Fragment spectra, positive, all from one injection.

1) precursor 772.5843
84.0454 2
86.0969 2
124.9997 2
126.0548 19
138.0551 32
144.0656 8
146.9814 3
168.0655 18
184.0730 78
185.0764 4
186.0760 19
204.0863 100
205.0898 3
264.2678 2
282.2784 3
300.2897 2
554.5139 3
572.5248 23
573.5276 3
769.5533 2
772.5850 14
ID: C43H83NO8P+; most likely C43H82NO8P as [M+H]+. No structure assigned. Class: Glycerophospholipids. RT 17.6 min.
Annotated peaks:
- m/z 126.0548 C6H8NO2+
- m/z 138.0551 C7H8NO2+
- m/z 144.0656 C6H10NO3+
- m/z 168.0655 C8H10NO3+
- m/z 184.0730 C5H15NO4P+
- m/z 204.0863 C8H14NO5+
- m/z 572.5248 C34H70NO5+
- m/z 772.5850 precursor

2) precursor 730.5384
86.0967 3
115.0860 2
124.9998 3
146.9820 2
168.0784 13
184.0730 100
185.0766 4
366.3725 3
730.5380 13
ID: Lipid: PC 32:2 (C40H76NO8P, [M+H]+). Only the total of carbons and double bonds is known. RT 18.0 min.
Annotated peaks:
- m/z 168.0784 C5H15NO3P+
- m/z 184.0730 C5H15NO4P+
- m/z 730.5380 precursor

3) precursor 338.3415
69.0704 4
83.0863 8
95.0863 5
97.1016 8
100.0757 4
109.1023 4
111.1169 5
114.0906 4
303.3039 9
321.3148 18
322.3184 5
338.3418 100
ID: Lipid FA 22:1 amide (C22H43NO, [M+H]+); chains and positions are not fixed. RT 17.4 min.
Annotated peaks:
- m/z 69.0704 C5H9+
- m/z 83.0863 C6H11+
- m/z 95.0863 C7H11+
- m/z 97.1016 C7H13+
- m/z 100.0757 C5H10NO+
- m/z 109.1023 C8H13+
- m/z 111.1169 C8H15+
- m/z 321.3148 C22H41O+
- m/z 338.3418 precursor

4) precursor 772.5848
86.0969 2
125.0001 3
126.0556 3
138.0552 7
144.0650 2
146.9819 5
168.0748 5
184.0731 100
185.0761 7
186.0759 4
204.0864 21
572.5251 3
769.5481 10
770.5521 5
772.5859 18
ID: C43H83NO8P+; most likely C43H82NO8P as [M+H]+. No structure assigned. Class: Glycerophospholipids. RT 17.7 min.
Annotated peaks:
- m/z 138.0552 C7H8NO2+
- m/z 184.0731 C5H15NO4P+
- m/z 204.0864 C8H14NO5+
- m/z 772.5859 precursor

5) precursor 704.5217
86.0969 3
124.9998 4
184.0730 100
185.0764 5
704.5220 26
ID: C38H75NO8P+; most likely C38H74NO8P as [M+H]+. No structure assigned. Class: Glycerophospholipids. RT 17.8 min.
Annotated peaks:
- m/z 184.0730 C5H15NO4P+
- m/z 704.5220 precursor

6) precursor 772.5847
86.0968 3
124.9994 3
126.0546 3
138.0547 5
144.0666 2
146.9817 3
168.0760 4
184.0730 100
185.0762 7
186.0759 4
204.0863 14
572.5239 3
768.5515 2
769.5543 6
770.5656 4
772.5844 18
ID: C43H83NO8P+; most likely C43H82NO8P as [M+H]+. No structure assigned. Class: Glycerophospholipids. RT 17.7 min.
Annotated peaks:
- m/z 138.0547 C7H8NO2+
- m/z 184.0730 C5H15NO4P+
- m/z 204.0863 C8H14NO5+
- m/z 772.5844 precursor

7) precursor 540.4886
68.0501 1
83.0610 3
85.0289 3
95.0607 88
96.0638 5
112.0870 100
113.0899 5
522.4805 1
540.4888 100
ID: The ion is C35H62N3O+. Class: Fatty Acyls. RT 17.2 min.
Annotated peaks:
- m/z 95.0607 C5H7N2+
- m/z 112.0870 C5H10N3+
- m/z 540.4888 precursor

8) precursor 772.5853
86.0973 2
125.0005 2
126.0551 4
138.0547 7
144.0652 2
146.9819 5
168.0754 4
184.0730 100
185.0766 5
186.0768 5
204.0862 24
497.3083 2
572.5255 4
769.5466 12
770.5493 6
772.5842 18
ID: C43H83NO8P+; most likely C43H82NO8P as [M+H]+. No structure assigned. Class: Glycerophospholipids. RT 17.7 min.
Annotated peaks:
- m/z 126.0551 C6H8NO2+
- m/z 138.0547 C7H8NO2+
- m/z 184.0730 C5H15NO4P+
- m/z 572.5255 C34H70NO5+
- m/z 772.5842 precursor

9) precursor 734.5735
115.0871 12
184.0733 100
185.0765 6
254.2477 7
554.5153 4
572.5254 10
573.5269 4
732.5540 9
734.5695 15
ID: phosphatidylcholine; PC 32:0; C40H80NO8P; [M+H]+. RT 17.2 min.
Annotated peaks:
- m/z 184.0733 C5H15NO4P+
- m/z 254.2477 C16H32NO+
- m/z 572.5254 C34H70NO5+
- m/z 734.5695 precursor

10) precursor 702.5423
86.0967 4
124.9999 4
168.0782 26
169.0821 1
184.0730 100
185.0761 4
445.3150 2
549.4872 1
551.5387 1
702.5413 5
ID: The ion is C39H77NO7P+. Class: Glycerophospholipids. RT 24.8 min.
Annotated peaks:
- m/z 124.9999 C2H6O4P+
- m/z 168.0782 C5H15NO3P+
- m/z 184.0730 C5H15NO4P+
- m/z 702.5413 precursor

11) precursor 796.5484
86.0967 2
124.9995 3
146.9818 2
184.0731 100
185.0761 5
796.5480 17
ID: C44H79NO9P+; most likely C44H78NO9P as [M+H]+. No structure assigned. Class: Glycerophospholipids. RT 17.5 min.
Annotated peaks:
- m/z 184.0731 C5H15NO4P+
- m/z 796.5480 precursor

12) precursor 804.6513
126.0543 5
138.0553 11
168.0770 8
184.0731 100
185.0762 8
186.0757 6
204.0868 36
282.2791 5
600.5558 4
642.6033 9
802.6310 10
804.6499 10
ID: Level 3: PC 37:0 | C45H90NO8P | [M+H]+. Only the total of carbons and double bonds is known. RT 24.6 min.
Annotated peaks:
- m/z 138.0553 C7H8NO2+
- m/z 184.0731 C5H15NO4P+
- m/z 204.0868 C8H14NO5+
- m/z 282.2791 C18H36NO+
- m/z 600.5558 C36H74NO5+
- m/z 642.6033 C39H80NO5+
- m/z 804.6499 precursor

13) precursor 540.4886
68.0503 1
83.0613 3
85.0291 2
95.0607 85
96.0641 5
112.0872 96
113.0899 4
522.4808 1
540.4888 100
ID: The ion is C35H62N3O+. Class: Fatty Acyls. RT 17.1 min.
Annotated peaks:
- m/z 95.0607 C5H7N2+
- m/z 112.0872 C5H10N3+
- m/z 540.4888 precursor

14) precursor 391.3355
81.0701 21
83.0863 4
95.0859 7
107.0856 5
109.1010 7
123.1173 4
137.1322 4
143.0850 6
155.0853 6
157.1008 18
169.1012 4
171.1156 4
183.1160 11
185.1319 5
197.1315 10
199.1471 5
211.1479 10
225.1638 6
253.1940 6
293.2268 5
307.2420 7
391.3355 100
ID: The ion is C29H43+. Class: Steroids and steroid derivatives. RT 18.1 min.
Annotated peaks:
- m/z 81.0701 C6H9+
- m/z 83.0863 C6H11+
- m/z 95.0859 C7H11+
- m/z 107.0856 C8H11+
- m/z 109.1010 C8H13+
- m/z 123.1173 C9H15+
- m/z 137.1322 C10H17+
- m/z 155.0853 C12H11+
- m/z 157.1008 C12H13+
- m/z 169.1012 C13H13+
- m/z 211.1479 C16H19+
- m/z 225.1638 C17H21+
- m/z 293.2268 C22H29+
- m/z 307.2420 C23H31+
- m/z 391.3355 precursor

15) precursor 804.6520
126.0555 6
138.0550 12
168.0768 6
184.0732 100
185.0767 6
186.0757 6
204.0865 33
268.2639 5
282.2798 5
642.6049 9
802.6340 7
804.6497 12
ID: PC 37:0, C45H90NO8P, [M+H]+; phosphatidylcholine by its class-specific fragments. RT 24.6 min.
Annotated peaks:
- m/z 126.0555 C6H8NO2+
- m/z 138.0550 C7H8NO2+
- m/z 184.0732 C5H15NO4P+
- m/z 204.0865 C8H14NO5+
- m/z 268.2639 C17H34NO+
- m/z 282.2798 C18H36NO+
- m/z 642.6049 C39H80NO5+
- m/z 804.6497 precursor

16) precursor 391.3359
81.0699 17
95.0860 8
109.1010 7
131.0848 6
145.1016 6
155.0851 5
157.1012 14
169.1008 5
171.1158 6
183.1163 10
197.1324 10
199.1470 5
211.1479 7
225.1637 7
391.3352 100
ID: The ion is C29H43+. Class: Steroids and steroid derivatives. RT 18.1 min.
Annotated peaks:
- m/z 81.0699 C6H9+
- m/z 95.0860 C7H11+
- m/z 109.1010 C8H13+
- m/z 145.1016 C11H13+
- m/z 155.0851 C12H11+
- m/z 157.1012 C12H13+
- m/z 169.1008 C13H13+
- m/z 197.1324 C15H17+
- m/z 211.1479 C16H19+
- m/z 225.1637 C17H21+
- m/z 391.3352 precursor

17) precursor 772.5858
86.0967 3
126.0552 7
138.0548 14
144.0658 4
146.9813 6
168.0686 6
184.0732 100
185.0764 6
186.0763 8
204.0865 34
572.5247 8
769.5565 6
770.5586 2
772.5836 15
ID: C43H83NO8P+; most likely C43H82NO8P as [M+H]+. No structure assigned. Class: Glycerophospholipids. RT 17.2 min.
Annotated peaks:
- m/z 126.0552 C6H8NO2+
- m/z 138.0548 C7H8NO2+
- m/z 144.0658 C6H10NO3+
- m/z 184.0732 C5H15NO4P+
- m/z 204.0865 C8H14NO5+
- m/z 572.5247 C34H70NO5+
- m/z 772.5836 precursor

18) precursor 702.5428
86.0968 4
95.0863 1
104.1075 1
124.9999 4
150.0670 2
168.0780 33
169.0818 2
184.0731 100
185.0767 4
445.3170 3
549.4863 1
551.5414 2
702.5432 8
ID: The ion is C39H77NO7P+. Class: Glycerophospholipids. RT 24.8 min.
Annotated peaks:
- m/z 168.0780 C5H15NO3P+
- m/z 184.0731 C5H15NO4P+
- m/z 702.5432 precursor

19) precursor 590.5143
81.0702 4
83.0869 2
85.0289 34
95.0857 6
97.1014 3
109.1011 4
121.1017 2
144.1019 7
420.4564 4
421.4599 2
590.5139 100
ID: The ion is best explained as C37H68NO4+. RT 17.0 min.
Annotated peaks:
- m/z 81.0702 C6H9+
- m/z 85.0289 C4H5O2+
- m/z 95.0857 C7H11+
- m/z 97.1014 C7H13+
- m/z 109.1011 C8H13+
- m/z 121.1017 C9H13+
- m/z 420.4564 C29H58N+
- m/z 590.5139 precursor

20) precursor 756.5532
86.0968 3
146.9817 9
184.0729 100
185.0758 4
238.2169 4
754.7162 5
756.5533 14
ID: The ion is C42H79NO8P+. Class: Glycerophospholipids. RT 21.7 min.
Annotated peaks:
- m/z 184.0729 C9H12O4+•
- m/z 238.2169 C15H28NO+
- m/z 756.5533 precursor

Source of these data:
Organism: Suberea (sponge)
This injection: extract: dichloromethane-methanol (1:1); material: frozen sponge tissue; setting: Solomon Islands; method: C18 reversed phase, positive ESI, Bruker ImpactII Qq-TOF
Project: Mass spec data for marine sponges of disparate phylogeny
